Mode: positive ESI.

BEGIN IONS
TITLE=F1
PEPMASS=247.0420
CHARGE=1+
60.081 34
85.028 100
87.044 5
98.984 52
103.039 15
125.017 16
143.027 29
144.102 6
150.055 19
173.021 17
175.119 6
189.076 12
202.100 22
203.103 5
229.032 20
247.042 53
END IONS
C7H12NaO8+; most likely C7H12O8 as [M+Na]+. No structure assigned. tR 0.3 min.
Annotated peaks: m/z 247.042 precursor | m/z 229.032 C7H10NaO7+ (loss of H2O) | m/z 103.039 C4H7O3+ | m/z 87.044 C4H7O2+ | m/z 85.028 C4H5O2+

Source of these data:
Organism or sample type: Mus musculus
Instrument: Q Exactive
Preparation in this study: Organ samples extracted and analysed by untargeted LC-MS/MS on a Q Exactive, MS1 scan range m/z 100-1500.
Sex: female
Data set: ABX 3D Mouse Plates 22-28
